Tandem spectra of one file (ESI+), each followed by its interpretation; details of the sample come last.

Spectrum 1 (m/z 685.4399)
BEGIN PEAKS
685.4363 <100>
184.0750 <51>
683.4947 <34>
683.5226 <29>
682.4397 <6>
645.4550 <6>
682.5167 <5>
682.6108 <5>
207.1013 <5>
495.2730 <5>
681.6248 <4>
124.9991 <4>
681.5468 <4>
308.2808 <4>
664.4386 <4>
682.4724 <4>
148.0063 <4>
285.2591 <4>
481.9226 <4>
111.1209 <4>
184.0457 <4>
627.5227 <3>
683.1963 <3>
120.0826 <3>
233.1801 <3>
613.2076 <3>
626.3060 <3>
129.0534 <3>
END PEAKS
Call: No confident match or formula. It comes off at 720 s.

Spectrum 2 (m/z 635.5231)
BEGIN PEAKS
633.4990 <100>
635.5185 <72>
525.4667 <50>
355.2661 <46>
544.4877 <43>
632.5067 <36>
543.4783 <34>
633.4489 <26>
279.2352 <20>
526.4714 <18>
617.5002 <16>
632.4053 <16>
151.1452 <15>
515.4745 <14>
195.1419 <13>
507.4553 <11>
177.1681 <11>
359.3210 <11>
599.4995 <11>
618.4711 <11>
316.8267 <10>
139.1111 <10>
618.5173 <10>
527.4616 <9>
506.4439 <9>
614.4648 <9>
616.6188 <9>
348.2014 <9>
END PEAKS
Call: Unassigned. It comes off at 757 s.

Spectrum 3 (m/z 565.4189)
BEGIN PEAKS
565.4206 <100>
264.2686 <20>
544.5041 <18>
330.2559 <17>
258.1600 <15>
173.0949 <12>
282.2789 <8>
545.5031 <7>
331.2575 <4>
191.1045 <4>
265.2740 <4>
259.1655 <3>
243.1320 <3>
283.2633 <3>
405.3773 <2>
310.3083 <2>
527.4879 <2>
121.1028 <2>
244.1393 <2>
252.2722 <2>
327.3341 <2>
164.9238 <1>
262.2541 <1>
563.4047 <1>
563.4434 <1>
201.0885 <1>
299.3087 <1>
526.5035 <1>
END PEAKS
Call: No confident match or formula. It comes off at 801 s.

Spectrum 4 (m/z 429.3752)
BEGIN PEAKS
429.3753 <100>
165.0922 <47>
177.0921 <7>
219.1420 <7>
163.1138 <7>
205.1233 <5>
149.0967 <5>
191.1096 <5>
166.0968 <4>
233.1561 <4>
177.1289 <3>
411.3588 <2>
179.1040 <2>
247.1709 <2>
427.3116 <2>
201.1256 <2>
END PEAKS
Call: Ion formula C29H49O2+; adduct and structure open. Estimated probability 0.98. It comes off at 776 s.
Peaks: 149.0967 = C10H13O+; 163.1138 = C11H15O+; 165.0922 = C10H13O2+; 177.0921 = C11H13O2+; 177.1289 = C12H17O+; 191.1096 = C12H15O2+; 205.1233 = C13H17O2+; 233.1561 = C15H21O2+; 247.1709 = C16H23O2+; 429.3753 = precursor

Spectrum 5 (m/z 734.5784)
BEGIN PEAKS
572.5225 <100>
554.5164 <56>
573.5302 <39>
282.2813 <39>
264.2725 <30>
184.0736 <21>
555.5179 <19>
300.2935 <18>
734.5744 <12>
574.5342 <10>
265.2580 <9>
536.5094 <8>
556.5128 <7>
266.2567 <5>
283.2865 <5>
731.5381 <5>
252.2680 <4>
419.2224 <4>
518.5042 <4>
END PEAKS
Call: C40H80NO10+; most likely C40H79NO10 as [M+H]+. No structure assigned. Class: Sphingolipids. Estimated probability 0.97. It comes off at 708 s.
Peaks: 252.2680 = C17H34N+; 264.2725 = C18H34N+; 282.2813 = C18H36NO+; 300.2935 = C18H38NO2+; 536.5094 = C34H66NO3+; 554.5164 = C34H68NO4+; 556.5128 = C37H66NO2+; 572.5225 = C34H70NO5+; 573.5302 = C38H69O3+; 734.5744 = precursor

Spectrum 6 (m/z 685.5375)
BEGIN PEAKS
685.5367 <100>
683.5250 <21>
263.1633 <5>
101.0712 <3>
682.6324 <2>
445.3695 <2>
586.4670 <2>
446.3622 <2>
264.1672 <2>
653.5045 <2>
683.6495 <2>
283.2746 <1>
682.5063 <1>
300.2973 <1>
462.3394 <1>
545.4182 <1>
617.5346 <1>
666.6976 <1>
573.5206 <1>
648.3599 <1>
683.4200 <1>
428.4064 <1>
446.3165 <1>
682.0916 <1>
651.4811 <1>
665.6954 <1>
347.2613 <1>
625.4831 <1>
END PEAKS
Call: Unknown. It comes off at 824 s.

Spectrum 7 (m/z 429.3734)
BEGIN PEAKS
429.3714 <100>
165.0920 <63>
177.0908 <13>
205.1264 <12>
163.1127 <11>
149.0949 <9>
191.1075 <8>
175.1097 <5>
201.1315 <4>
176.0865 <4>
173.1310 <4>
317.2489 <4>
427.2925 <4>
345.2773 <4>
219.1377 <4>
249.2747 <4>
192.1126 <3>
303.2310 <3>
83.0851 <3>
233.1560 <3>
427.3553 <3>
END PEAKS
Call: Ion formula C29H49O2+; adduct and structure open. Class: Prenol lipids. Estimated probability 0.98. It comes off at 765 s.
Possible structures for C29H48O2 [M+H]+ (probability): Cc1c(C)c2c(c(C)c1O)CCC(C)(C=CCC(C)CCCC(C)CCCC(C)C)O2: 26%; none of these: 74%
Peaks: 83.0851 = C6H11+; 163.1127 = C11H15O+; 165.0920 = C10H13O2+; 177.0908 = C11H13O2+; 191.1075 = C12H15O2+; 219.1377 = C14H19O2+; 233.1560 = C15H21O2+; 303.2310 = C20H31O2+; 317.2489 = C21H33O2+; 345.2773 = C23H37O2+ loss of C6H12; 429.3714 = precursor

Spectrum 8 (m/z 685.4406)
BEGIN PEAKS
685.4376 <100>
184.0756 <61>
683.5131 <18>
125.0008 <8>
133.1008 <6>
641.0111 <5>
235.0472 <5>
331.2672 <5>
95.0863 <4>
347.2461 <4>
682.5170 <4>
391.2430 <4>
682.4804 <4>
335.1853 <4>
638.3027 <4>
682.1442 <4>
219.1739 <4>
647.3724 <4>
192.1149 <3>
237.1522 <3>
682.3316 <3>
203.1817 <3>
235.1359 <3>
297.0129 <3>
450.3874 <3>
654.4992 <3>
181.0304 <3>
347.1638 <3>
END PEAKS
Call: No confident match or formula. It comes off at 721 s.

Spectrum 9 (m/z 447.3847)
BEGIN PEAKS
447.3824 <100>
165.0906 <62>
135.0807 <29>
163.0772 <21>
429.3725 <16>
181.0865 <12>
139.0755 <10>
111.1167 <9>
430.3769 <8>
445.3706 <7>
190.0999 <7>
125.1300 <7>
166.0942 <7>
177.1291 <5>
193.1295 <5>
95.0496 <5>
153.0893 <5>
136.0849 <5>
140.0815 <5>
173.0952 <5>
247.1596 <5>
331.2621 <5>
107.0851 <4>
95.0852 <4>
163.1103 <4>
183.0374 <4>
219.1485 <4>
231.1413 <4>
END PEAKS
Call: Ion formula probably C29H51O3+. Estimated probability 0.87. It comes off at 795 s.
Peaks: 95.0496 = C6H7O+; 95.0852 = C7H11+; 107.0851 = C8H11+; 111.1167 = C8H15+; 135.0807 = C9H11O+; 139.0755 = C8H11O2+; 163.0772 = C10H11O2+; 165.0906 = C10H13O2+; 173.0952 = C12H13O+; 177.1291 = C12H17O+; 181.0865 = C10H13O3+; 231.1413 = C15H19O2+; 331.2621 = C22H35O2+; 429.3725 = C29H49O2+ loss of H2O; 447.3824 = precursor

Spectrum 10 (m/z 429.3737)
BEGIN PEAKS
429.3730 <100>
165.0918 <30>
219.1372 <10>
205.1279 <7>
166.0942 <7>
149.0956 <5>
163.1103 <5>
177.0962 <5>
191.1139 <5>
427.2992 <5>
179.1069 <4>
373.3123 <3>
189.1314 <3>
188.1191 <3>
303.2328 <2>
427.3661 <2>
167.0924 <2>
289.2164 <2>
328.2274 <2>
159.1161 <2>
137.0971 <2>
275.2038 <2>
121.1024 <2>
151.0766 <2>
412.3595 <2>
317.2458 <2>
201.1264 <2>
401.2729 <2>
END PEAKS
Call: Ion formula C29H49O2+; adduct and structure open. Estimated probability 0.97. It comes off at 766 s.
Peaks: 121.1024 = C9H13+; 137.0971 = C9H13O+; 149.0956 = C10H13O+; 151.0766 = C9H11O2+; 159.1161 = C12H15+; 165.0918 = C10H13O2+; 179.1069 = C11H15O2+; 201.1264 = C14H17O+; 219.1372 = C14H19O2+; 275.2038 = C18H27O2+; 289.2164 = C19H29O2+; 303.2328 = C20H31O2+; 317.2458 = C21H33O2+; 373.3123 = C25H41O2+ loss of C4H8

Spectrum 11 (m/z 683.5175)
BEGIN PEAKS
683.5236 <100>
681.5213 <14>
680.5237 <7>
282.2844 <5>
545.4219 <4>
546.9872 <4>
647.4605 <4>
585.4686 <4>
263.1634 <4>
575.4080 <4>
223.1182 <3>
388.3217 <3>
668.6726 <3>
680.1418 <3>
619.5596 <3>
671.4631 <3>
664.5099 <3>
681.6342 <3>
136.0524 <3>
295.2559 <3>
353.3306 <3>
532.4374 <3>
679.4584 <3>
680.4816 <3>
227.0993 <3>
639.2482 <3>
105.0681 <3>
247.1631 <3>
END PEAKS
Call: No confident match or formula. It comes off at 812 s.

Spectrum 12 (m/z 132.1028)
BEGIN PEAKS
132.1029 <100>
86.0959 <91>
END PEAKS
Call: C6H14NO2+; most likely C6H13NO2 as [M+H]+. No structure assigned. Class: Carboxylic acids and derivatives. Estimated probability 0.93. It comes off at 721 s.
Possible structures for C6H13NO2 [M+H]+ (probability): Isoleucine, CCC(C)C(N)C(=O)O: 30%; Leucine, CC(C)CC(N)C(=O)O: 5%; none of these: 65%
Peaks: 86.0959 = C5H12N+ loss of CH2O2; 132.1029 = precursor

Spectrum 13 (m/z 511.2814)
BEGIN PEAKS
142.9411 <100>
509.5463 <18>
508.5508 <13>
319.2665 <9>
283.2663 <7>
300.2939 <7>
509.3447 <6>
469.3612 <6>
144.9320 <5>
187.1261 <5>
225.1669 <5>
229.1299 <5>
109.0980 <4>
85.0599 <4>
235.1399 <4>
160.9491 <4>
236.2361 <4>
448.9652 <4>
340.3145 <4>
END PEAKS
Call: Unknown. It comes off at 749 s.

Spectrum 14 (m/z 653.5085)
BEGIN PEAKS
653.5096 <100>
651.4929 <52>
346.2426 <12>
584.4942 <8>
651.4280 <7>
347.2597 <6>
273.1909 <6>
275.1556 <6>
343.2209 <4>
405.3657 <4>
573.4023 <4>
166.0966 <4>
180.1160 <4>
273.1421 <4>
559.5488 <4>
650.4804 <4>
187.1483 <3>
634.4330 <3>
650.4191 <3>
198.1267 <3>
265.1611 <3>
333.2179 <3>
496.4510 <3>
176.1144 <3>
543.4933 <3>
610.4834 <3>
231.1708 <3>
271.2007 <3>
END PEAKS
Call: Not annotated. It comes off at 799 s.

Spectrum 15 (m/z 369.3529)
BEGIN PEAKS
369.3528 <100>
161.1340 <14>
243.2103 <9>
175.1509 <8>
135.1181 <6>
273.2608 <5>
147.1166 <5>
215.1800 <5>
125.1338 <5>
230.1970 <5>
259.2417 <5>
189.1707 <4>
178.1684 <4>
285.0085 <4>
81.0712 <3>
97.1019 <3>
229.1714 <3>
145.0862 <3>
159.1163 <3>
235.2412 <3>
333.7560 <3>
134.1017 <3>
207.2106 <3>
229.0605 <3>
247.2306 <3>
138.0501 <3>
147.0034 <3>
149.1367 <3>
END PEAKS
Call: Ion formula C27H45+; adduct and structure open. Class: Steroids and steroid derivatives. Estimated probability 0.97. It comes off at 794 s.
Peaks: 81.0712 = C6H9+; 97.1019 = C7H13+; 125.1338 = C9H17+; 135.1181 = C10H15+; 147.1166 = C11H15+; 159.1163 = C12H15+; 161.1340 = C12H17+; 175.1509 = C13H19+; 207.2106 = C15H27+; 215.1800 = C16H23+; 235.2412 = C17H31+; 243.2103 = C18H27+; 259.2417 = C19H31+; 273.2608 = C20H33+ loss of C7H12; 369.3528 = precursor

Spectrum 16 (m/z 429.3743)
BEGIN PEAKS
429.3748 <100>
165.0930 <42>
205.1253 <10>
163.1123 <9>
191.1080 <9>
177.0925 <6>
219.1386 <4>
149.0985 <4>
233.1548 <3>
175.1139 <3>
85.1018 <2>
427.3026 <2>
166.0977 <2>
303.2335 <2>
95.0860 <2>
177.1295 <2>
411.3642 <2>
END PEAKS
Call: Ion formula C29H49O2+; adduct and structure open. Class: Prenol lipids. Estimated probability 0.99. It comes off at 777 s.
Possible structures (probability): Cc1c(C)c2c(c(C)c1O)C=CC(C)(CCCC(C)CCCC(C)CCCC(C)C)O2 as [M+H]+: 12%; Tocopherylquinone, CC1=C(C)C(=O)C(CCC(C)(O)CCCC(C)CCCC(C)CCCC(C)C)=C(C)C1=O as [M+H-H2O]+: 9%; Cc1c(C)c2c(c(C)c1O)CCC(C)(CCCC(C)CCCC(C)CCCC(C)(C)O)O2 as [M+H-H2O]+: 4%; 13-hydroxy-alpha-tocopherol, Cc1c(C)c2c(c(C)c1O)CCC(C)(CCCC(C)CCCC(C)CCCC(C)CO)O2 as [M+H-H2O]+: 3%; none of these: 72%
Peaks: 85.1018 = C6H13+; 95.0860 = C7H11+; 149.0985 = C10H13O+; 163.1123 = C11H15O+; 165.0930 = C10H13O2+; 175.1139 = C12H15O+; 177.0925 = C11H13O2+; 177.1295 = C12H17O+; 191.1080 = C12H15O2+; 205.1253 = C13H17O2+; 219.1386 = C14H19O2+; 233.1548 = C15H21O2+; 303.2335 = C20H31O2+; 411.3642 = C29H47O+ loss of H2O; 429.3748 = precursor

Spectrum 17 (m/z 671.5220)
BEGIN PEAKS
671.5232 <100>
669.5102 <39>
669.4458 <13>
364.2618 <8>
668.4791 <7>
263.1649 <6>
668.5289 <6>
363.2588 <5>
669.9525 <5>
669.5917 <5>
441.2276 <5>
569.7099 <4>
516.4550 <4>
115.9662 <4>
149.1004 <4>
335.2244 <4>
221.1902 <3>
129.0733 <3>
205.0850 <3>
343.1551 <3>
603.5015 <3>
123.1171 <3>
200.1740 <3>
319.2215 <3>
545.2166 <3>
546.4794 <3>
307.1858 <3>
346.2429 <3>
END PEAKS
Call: No confident match or formula. It comes off at 778 s.

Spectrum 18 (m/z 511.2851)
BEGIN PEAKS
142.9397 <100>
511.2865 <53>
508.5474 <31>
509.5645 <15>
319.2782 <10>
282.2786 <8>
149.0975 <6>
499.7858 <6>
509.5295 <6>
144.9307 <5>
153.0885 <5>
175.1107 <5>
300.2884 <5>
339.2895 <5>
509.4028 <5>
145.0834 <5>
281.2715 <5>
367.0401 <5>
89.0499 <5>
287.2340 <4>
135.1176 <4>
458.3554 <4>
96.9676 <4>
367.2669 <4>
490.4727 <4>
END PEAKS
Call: Unknown. It comes off at 748 s.

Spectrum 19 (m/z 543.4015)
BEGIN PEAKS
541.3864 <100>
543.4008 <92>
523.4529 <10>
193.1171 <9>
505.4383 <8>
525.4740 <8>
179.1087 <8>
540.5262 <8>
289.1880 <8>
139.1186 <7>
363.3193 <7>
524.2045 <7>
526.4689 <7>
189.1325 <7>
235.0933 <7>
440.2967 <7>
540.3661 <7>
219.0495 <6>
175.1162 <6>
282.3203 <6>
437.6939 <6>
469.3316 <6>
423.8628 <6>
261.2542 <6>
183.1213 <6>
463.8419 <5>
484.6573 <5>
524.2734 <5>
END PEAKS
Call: Unassigned. It comes off at 722 s.

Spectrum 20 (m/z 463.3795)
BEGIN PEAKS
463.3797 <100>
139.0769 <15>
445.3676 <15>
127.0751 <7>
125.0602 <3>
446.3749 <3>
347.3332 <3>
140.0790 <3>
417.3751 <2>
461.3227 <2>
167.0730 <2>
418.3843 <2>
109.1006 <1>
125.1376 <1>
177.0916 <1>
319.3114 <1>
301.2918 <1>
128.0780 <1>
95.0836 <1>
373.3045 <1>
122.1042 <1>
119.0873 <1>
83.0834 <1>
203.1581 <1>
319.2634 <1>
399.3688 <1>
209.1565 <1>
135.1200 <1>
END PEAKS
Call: Ion formula probably C29H51O4+. Estimated probability 0.83. It comes off at 714 s.
Peaks: 109.1006 = C8H13+; 119.0873 = C9H11+; 125.0602 = C7H9O2+; 127.0751 = C7H11O2+; 139.0769 = C8H11O2+; 167.0730 = C9H11O3+; 177.0916 = C11H13O2+; 209.1565 = C13H21O2+; 301.2918 = C22H37+; 319.2634 = C21H35O2+; 347.3332 = C24H43O+; 399.3688 = C28H47O+ loss of CH2O2 + H2O; 417.3751 = C28H49O2+ loss of CH2O2; 445.3676 = C29H49O3+ loss of H2O; 463.3797 = precursor

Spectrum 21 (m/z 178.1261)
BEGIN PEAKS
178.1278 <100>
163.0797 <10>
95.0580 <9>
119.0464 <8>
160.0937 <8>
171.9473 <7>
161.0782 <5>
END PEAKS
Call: Unknown. It comes off at 747 s.

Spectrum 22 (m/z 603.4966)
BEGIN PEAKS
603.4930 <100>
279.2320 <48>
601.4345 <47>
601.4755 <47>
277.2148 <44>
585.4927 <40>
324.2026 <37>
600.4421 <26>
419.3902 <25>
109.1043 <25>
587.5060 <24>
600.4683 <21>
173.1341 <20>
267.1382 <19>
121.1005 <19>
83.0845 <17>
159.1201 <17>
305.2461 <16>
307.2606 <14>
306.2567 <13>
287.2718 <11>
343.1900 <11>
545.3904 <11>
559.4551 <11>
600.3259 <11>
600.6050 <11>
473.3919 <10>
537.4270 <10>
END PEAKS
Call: Unknown. It comes off at 735 s.

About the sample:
Species: Mus musculus
Acquired on: maXis
Preparation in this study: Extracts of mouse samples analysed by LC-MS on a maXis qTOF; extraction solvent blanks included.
Model: MUP-uPA
Genotype: Rag1 knockout
Data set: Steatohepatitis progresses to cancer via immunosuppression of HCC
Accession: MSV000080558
